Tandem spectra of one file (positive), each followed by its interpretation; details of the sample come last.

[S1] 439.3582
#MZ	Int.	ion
439.357	1.00	C30H47O2+ precursor
421.346	0.78	C30H45O+
381.313	0.25	C27H41O+
203.179	0.19
422.349	0.19
205.194	0.12	C15H25+
191.143	0.12	C13H19O+
219.137	0.09	C14H19O2+
215.143	0.09	C15H19O+
191.180	0.08
217.159	0.08	C15H21O+
137.132	0.08	C10H17+
231.211	0.07	C17H27+
423.362	0.07
177.126	0.06	C12H17O+
229.158	0.05	C16H21O+
149.132	0.05
217.195	0.05	C16H25+
123.117	0.05
235.169	0.05	C15H23O2+
379.299	0.05	C27H39O+
382.317	0.05
Result: Ion formula C30H47O2+; adduct and structure open. Confidence 1.00. tR 14.2 min.

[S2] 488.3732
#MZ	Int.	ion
471.347	1.00	C30H47O4+
472.348	0.19
453.334	0.15	C30H45O3+
253.142	0.05	C14H21O4+
169.086	0.04	C9H13O3+
203.178	0.04
454.339	0.03
205.194	0.03
488.380	0.03
439.355	0.02
109.100	0.02
425.339	0.02
Result: C30H50NO4+; most likely C30H46O4 as [M+NH4]+. No structure assigned. Confidence 0.94. tR 14.3 min.

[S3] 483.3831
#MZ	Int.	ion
483.382	1.00	C32H51O3+ precursor
191.179	0.18
135.117	0.07
189.163	0.06
423.361	0.06	C30H47O+
161.132	0.05
95.085	0.04	C7H11+
203.179	0.04
175.148	0.04	C13H19+
133.101	0.04	C10H13+
109.100	0.04	C8H13+
147.117	0.03	C11H15+
163.147	0.03
121.102	0.03
149.132	0.03
107.085	0.03	C8H11+
159.118	0.02	C12H15+
215.180	0.02	C16H23+
407.367	0.02	C30H47+
81.069	0.02	C6H9+
233.189	0.02	C16H25O+
217.193	0.02	C16H25+
Result: Ion formula C32H51O3+; adduct and structure open. Likely class: Prenol lipids. Confidence 1.00. tR 14.3 min.

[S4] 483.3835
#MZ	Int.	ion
483.382	1.00	C32H51O3+ precursor
191.179	0.14
423.359	0.06	C30H47O+
135.117	0.06
189.163	0.05
161.133	0.04
175.148	0.04	C13H19+
95.086	0.04	C7H11+
203.178	0.03
109.100	0.03	C8H13+
147.116	0.03	C11H15+
407.365	0.02	C30H47+
133.101	0.02	C10H13+
217.195	0.02	C16H25+
107.086	0.02	C8H11+
159.116	0.02	C12H15+
215.178	0.02	C16H23+
163.147	0.02
233.188	0.02	C16H25O+
121.102	0.02
119.085	0.02	C9H11+
149.132	0.02
Result: Ion formula C32H51O3+; adduct and structure open. Likely class: Prenol lipids. Confidence 1.00. tR 14.3 min.

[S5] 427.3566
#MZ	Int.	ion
427.355	1.00	C29H47O2+ precursor
191.179	0.51
217.194	0.33	C16H25+
203.178	0.24
205.195	0.14	C15H25+
153.091	0.12	C9H13O2+
135.118	0.09
223.168	0.09	C14H23O2+
235.167	0.09	C15H23O2+
121.101	0.09
109.101	0.09	C8H13+
149.133	0.08
209.152	0.08	C13H21O2+
95.085	0.07	C7H11+
409.343	0.07	C29H45O+
163.146	0.07
231.209	0.07	C17H27+
189.163	0.07
147.116	0.07	C11H15+
177.162	0.06	C13H21+
167.105	0.06	C10H15O2+
192.182	0.06
Result: Ion formula C29H47O2+; adduct and structure open. Confidence 1.00. tR 14.3 min.

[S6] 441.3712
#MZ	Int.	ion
441.370	1.00	C30H49O2+ precursor
423.361	0.38	C30H47O+
191.178	0.15
405.353	0.14	C30H45+
205.158	0.11	C14H21O+
424.364	0.10
205.194	0.09	C15H25+
217.193	0.08	C16H25+
95.086	0.08	C7H11+
201.162	0.07	C15H21+
203.178	0.07
109.101	0.07	C8H13+
233.188	0.07	C16H25O+
123.118	0.06
121.102	0.06
137.132	0.06	C10H17+
189.164	0.06
219.208	0.06	C16H27+
163.147	0.06
149.132	0.05
175.147	0.05	C13H19+
161.131	0.05
Result: Ion formula C30H49O2+; adduct and structure open. Confidence 1.00. tR 14.4 min.

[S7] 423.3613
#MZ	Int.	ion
423.360	1.00	C30H47O+ precursor
193.158	0.31	C13H21O+
405.351	0.30	C30H45+
203.179	0.10
137.130	0.10
161.132	0.09
205.194	0.09	C15H25+
179.141	0.08	C12H19O+
109.101	0.08	C8H13+
217.194	0.08	C16H25+
219.211	0.08	C16H27+
231.172	0.08	C16H23O+
205.159	0.07	C14H21O+
175.148	0.07	C13H19+
219.173	0.07	C15H23O+
149.133	0.07
123.115	0.07
163.148	0.07
191.180	0.07
189.164	0.06
95.085	0.06	C7H11+
217.158	0.05	C15H21O+
Result: Ion formula C30H47O+; adduct and structure open. Confidence 1.00. tR 14.4 min.

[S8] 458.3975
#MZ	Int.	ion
441.370	1.00	C30H49O2+
423.360	0.62	C30H47O+
442.373	0.21
424.368	0.12
205.157	0.08	C14H21O+
219.207	0.07
191.179	0.06
203.181	0.06
440.357	0.05
177.163	0.05	C13H21+
189.165	0.05
205.194	0.05	C15H25+
193.158	0.05	C13H21O+
217.197	0.05	C16H25+
121.102	0.04
95.085	0.04	C7H11+
143.105	0.04	C8H15O2+
439.359	0.04
405.353	0.04
137.133	0.04
123.115	0.03
149.095	0.03
Result: C30H52NO2+; most likely C30H48O2 as [M+NH4]+. No structure assigned. Confidence 0.96. tR 14.4 min.

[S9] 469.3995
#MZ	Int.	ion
228.122	1.00	C11H18NO4+
210.112	0.98	C11H16NO3+
340.246	0.24	C19H34NO4+
452.371	0.21	C27H50NO4+
322.235	0.21
453.337	0.20
369.313	0.11
229.125	0.09
182.117	0.09	C10H16NO2+
211.115	0.09
113.131	0.08	C8H17+
136.111	0.06	C9H14N+
164.104	0.04
341.253	0.04
235.203	0.04
71.087	0.03
149.131	0.03
200.128	0.03
323.241	0.03
155.106	0.03
210.148	0.02
137.133	0.02
Result: Ion formula probably C27H53N2O4+. Confidence 0.75. tR 14.4 min.

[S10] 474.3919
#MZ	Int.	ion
457.365	1.00	C30H49O3+
439.355	0.87	C30H47O2+
215.090	0.21
440.357	0.20
121.101	0.17
458.375	0.13
421.344	0.13	C30H45O+
183.063	0.12
177.163	0.12	C13H21+
191.176	0.12
135.117	0.11
137.133	0.11	C10H17+
201.076	0.10
109.100	0.10	C8H13+
273.255	0.09	C20H33+
203.178	0.09
411.357	0.09	C29H47O+
325.290	0.08	C24H37+
149.132	0.08
456.358	0.08
409.339	0.08
205.195	0.08	C15H25+
Result: C30H52NO3+; most likely C30H48O3 as [M+NH4]+. No structure assigned. Confidence 0.95. tR 14.4 min.

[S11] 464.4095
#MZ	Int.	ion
411.360	1.00	C29H47O+
429.371	0.80	C29H49O2+
412.364	0.21
430.374	0.19
393.348	0.14	C29H45+
464.407	0.11	C29H54NO3+ precursor
383.366	0.11	C28H47+
394.353	0.04
399.358	0.03
384.372	0.03
147.117	0.02
271.204	0.02
189.126	0.02
386.346	0.02
Result: C29H54NO3+; most likely C29H50O3 as [M+NH4]+. No structure assigned. Confidence 0.96. tR 14.4 min.

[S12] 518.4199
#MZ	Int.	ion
483.383	1.00	C32H51O3+
205.194	0.75	C15H25+
423.361	0.64	C30H47O+
191.178	0.29
219.209	0.20	C16H27+
484.386	0.18
277.178	0.17	C17H25O3+
217.158	0.16	C15H21O+
424.363	0.15
95.085	0.14	C7H11+
177.163	0.14	C13H21+
109.101	0.10	C8H13+
219.173	0.09	C15H23O+
189.163	0.09
231.173	0.07	C16H23O+
441.371	0.06	C30H49O2+
206.197	0.06
405.347	0.05	C30H45+
123.118	0.05
203.177	0.05
233.190	0.05	C16H25O+
149.131	0.05
Result: C32H56NO4+; most likely C32H52O4 as [M+NH4]+. No structure assigned. Confidence 0.98. tR 14.4 min.

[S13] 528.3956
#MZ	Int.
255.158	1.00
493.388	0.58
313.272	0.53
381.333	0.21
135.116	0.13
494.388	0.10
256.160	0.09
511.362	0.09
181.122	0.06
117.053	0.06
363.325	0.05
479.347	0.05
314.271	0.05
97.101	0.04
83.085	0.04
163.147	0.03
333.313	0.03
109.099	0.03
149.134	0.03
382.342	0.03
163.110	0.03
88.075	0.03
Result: No annotation. tR 14.5 min.

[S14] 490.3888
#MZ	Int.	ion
490.388	1.00	C30H52NO4+ precursor
455.350	0.36	C30H47O3+
167.070	0.23	C9H11O3+
472.374	0.18	C30H50NO3+
205.193	0.16	C15H25+
473.356	0.16	C30H49O4+
149.132	0.11
109.100	0.11	C8H13+
95.084	0.10	C7H11+
437.339	0.10	C30H45O2+
137.131	0.09	C10H17+
113.059	0.09	C6H9O2+
123.117	0.08
163.147	0.07
161.130	0.07
107.087	0.07	C8H11+
203.179	0.06
456.353	0.06
135.117	0.06
177.162	0.05	C13H21+
355.299	0.05	C25H39O+
121.101	0.05
Result: Ion formula C30H52NO4+; adduct and structure open. Confidence 0.99. tR 14.5 min.

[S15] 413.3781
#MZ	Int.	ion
413.376	1.00	C29H49O+ precursor
395.366	0.67	C29H47+
159.117	0.24	C12H15+
396.368	0.16
161.132	0.12
177.126	0.11	C12H17O+
173.132	0.10	C13H17+
147.117	0.07	C11H15+
255.209	0.06	C19H27+
353.317	0.05	C26H41+
95.086	0.05	C7H11+
145.100	0.05	C11H13+
187.148	0.05	C14H19+
213.162	0.05	C16H21+
241.192	0.04	C18H25+
191.143	0.04	C13H19O+
133.101	0.04	C10H13+
111.117	0.04	C8H15+
165.127	0.04	C11H17O+
199.148	0.04	C15H19+
201.164	0.04	C15H21+
135.118	0.04
Result: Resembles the [M+H-H2O]+ spectrum of 7alpha-Hydroxycholesterol (CC(C)CCCC(C)C1CCC2C3C(O)C=C4CC(O)CCC4(C)C3CCC12C, m/z 385.3465); the precursor differs by +C2H4. That gives C29H49O+. tR 14.6 min.

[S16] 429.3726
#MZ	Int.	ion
411.361	1.00	C29H47O+
429.369	0.37	C29H49O2+ precursor
393.350	0.30	C29H45+
412.363	0.21
383.365	0.10	C28H47+
177.127	0.10	C12H17O+
159.116	0.10	C12H15+
147.117	0.09	C11H15+
189.126	0.09	C13H17O+
157.101	0.08	C12H13+
175.111	0.07	C12H15O+
109.101	0.07	C8H13+
394.355	0.07
133.101	0.06	C10H13+
135.116	0.06
95.085	0.06	C7H11+
163.112	0.06	C11H15O+
233.226	0.06	C17H29+
161.132	0.06
123.117	0.05
271.202	0.05
221.223	0.05
Result: C29H49O2+; most likely C29H48O2 as [M+H]+. No structure assigned. Confidence 0.81. tR 14.6 min.
Chance of each structure for C29H48O2 [M+H]+: CCC(CCC(C)C1CCC2C3C(=O)C=C4CC(O)CCC4(C)C3CCC12C)C(C)C 0.10; CCC(CCC(C)C1CCC2C3C(C=O)=C4CC(O)CCC4(C)C3CCC12C)C(C)C 0.08; Stigmastane-3,6-dione, CCC(CCC(C)C1CCC2C3CC(=O)C4CC(=O)CCC4(C)C3CCC12C)C(C)C 0.04; none of these 0.78

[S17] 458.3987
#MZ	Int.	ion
423.361	1.00	C30H47O+
441.370	0.92	C30H49O2+
177.163	0.28	C13H21+
424.363	0.24
442.374	0.21
203.179	0.13
189.164	0.11
405.349	0.10	C30H45+
195.174	0.09	C13H23O+
193.158	0.09	C13H21O+
191.178	0.08
109.101	0.08	C8H13+
205.195	0.07	C15H25+
217.193	0.07	C16H25+
458.394	0.07	C30H52NO2+ precursor
440.360	0.06
365.317	0.06	C27H41+
219.210	0.05	C16H27+
245.226	0.05	C18H29+
201.163	0.05	C15H21+
163.147	0.05
95.086	0.04	C7H11+
Result: C30H52NO2+; most likely C30H48O2 as [M+NH4]+. No structure assigned. Confidence 0.97. tR 14.6 min.

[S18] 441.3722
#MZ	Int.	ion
441.371	1.00	C30H49O2+ precursor
423.359	0.57	C30H47O+
177.163	0.23	C13H21+
203.179	0.17
405.352	0.14	C30H45+
191.178	0.14
424.363	0.13
189.163	0.12
217.195	0.09	C16H25+
135.117	0.09
149.133	0.08
95.085	0.08	C7H11+
425.340	0.08	C29H45O2+
109.100	0.07	C8H13+
215.177	0.07	C16H23+
163.148	0.07
205.195	0.07	C15H25+
205.158	0.07	C14H21O+
161.131	0.07
121.101	0.06
365.317	0.06	C27H41+
107.086	0.06	C8H11+
Result: Ion formula C30H49O2+; adduct and structure open. Confidence 1.00. tR 14.6 min.

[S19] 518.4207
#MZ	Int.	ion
483.383	1.00	C32H51O3+
518.419	0.50	C32H56NO4+ precursor
423.361	0.23	C30H47O+
441.369	0.22	C30H49O2+
484.384	0.22
205.194	0.22	C15H25+
395.365	0.12	C29H47+
203.180	0.11
245.226	0.09	C18H29+
109.101	0.06	C8H13+
121.100	0.06
219.173	0.05	C15H23O+
405.349	0.05	C30H45+
442.377	0.05
95.085	0.05	C7H11+
424.363	0.05
501.391	0.04	C32H53O4+
191.179	0.04
219.210	0.04	C16H27+
177.163	0.04
279.193	0.04
123.117	0.04
Result: C32H56NO4+; most likely C32H52O4 as [M+NH4]+. No structure assigned. Likely class: Prenol lipids. Confidence 0.99. tR 14.6 min.

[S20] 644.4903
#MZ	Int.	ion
441.372	1.00	C30H49O2+
187.095	0.61	C9H15O4+
423.359	0.21	C30H47O+
191.177	0.20
407.366	0.17	C30H47+
169.087	0.15	C9H13O3+
442.374	0.13
137.133	0.13	C10H17+
95.086	0.11	C7H11+
189.161	0.10
439.357	0.09	C30H47O2+
203.178	0.09
425.378	0.09	C30H49O+
205.193	0.09	C15H25+
590.450	0.08	C39H60NO3+
217.196	0.08	C16H25+
609.459	0.08
123.116	0.07
109.101	0.07	C8H13+
243.208	0.07	C18H27+
141.089	0.06
121.100	0.06
Result: C39H66NO6+; most likely C39H62O6 as [M+NH4]+. No structure assigned. Likely class: Prenol lipids. Confidence 0.96. tR 14.6 min.

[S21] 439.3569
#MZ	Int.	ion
439.356	1.00	C30H47O2+ precursor
421.346	0.52	C30H45O+
422.349	0.16
165.091	0.14	C10H13O2+
259.240	0.09	C19H31+
183.102	0.06
205.192	0.05	C15H25+
109.102	0.05	C8H13+
217.158	0.05	C15H21O+
135.116	0.04
149.134	0.04
121.101	0.04
123.115	0.04
203.180	0.03
137.132	0.03	C10H17+
163.147	0.03
219.211	0.03	C16H27+
189.163	0.03
191.177	0.03
207.139	0.03	C13H19O2+
221.152	0.02	C14H21O2+
147.117	0.02	C11H15+
Result: Ion formula C30H47O2+; adduct and structure open. Confidence 0.99. tR 14.7 min.

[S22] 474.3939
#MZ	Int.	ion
439.355	1.00	C30H47O2+
457.366	0.88	C30H49O3+
474.392	0.25	C30H52NO3+ precursor
458.368	0.20
440.359	0.19
421.345	0.15	C30H45O+
205.195	0.14	C15H25+
341.285	0.14	C24H37O+
191.178	0.13
456.351	0.11
177.163	0.10	C13H21+
411.355	0.08
219.208	0.08	C16H27+
137.133	0.06	C10H17+
233.154	0.06	C15H21O2+
273.257	0.06	C20H33+
109.100	0.06	C8H13+
149.133	0.05
165.090	0.05	C10H13O2+
239.161	0.05
203.180	0.05
393.350	0.04	C29H45+
Result: C30H52NO3+; most likely C30H48O3 as [M+NH4]+. No structure assigned. Confidence 0.97. tR 14.7 min.

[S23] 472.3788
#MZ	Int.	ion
455.351	1.00	C30H47O3+
205.194	0.46	C15H25+
472.378	0.30	C30H50NO3+ precursor
456.353	0.24
437.337	0.13	C30H45O2+
181.085	0.10	C10H13O3+
454.336	0.10
167.069	0.08	C9H11O3+
137.133	0.07	C10H17+
317.211	0.06	C20H29O3+
151.145	0.06
109.064	0.06	C7H9O+
123.116	0.06
409.342	0.05	C29H45O+
109.102	0.05	C8H13+
121.101	0.05
206.199	0.05
191.178	0.04
301.285	0.04	C22H37+
263.167	0.04
95.085	0.04
165.163	0.04
Result: C30H50NO3+; most likely C30H46O3 as [M+NH4]+. No structure assigned. Confidence 0.92. tR 14.7 min.

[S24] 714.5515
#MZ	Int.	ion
534.485	1.00	C34H64NO3+
696.539	0.93	C40H74NO8+
262.252	0.76	C18H32N+
516.475	0.64	C34H62NO2+
697.542	0.27
535.489	0.25
517.479	0.15
272.256	0.10	C16H34NO2+
504.473	0.10	C33H62NO2+
518.491	0.09	C34H64NO2+
263.253	0.09
245.224	0.08	C18H29+
280.262	0.07	C18H34NO+
233.225	0.06	C17H29+
250.251	0.06	C17H32N+
107.084	0.03
552.498	0.02
442.313	0.02
135.117	0.02
505.479	0.02
Result: C40H76NO9+; most likely C40H75NO9 as [M+H]+. No structure assigned. Confidence 0.99. tR 14.8 min.

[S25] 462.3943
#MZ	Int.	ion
385.345	1.00	C27H45O+
386.348	0.20
445.366	0.14	C29H49O3+
462.392	0.09	C29H52NO3+ precursor
410.352	0.09
205.194	0.08	C15H25+
111.080	0.05	C7H11O+
165.127	0.04	C11H17O+
297.218	0.04
298.226	0.04
179.143	0.04
83.085	0.03
312.246	0.03
446.368	0.03
123.116	0.03
427.358	0.02
269.189	0.02
268.183	0.02
193.158	0.02
95.085	0.02
219.209	0.02
411.353	0.02
Result: C29H52NO3+; most likely C29H48O3 as [M+NH4]+. No structure assigned. Confidence 0.95. tR 14.8 min.

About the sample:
Source given for the study: eudicotyledons
Acquired on: Maxis II q-TOF
Preparation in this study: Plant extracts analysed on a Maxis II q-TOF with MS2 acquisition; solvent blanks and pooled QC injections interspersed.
Data set: Various plant parts
Accession: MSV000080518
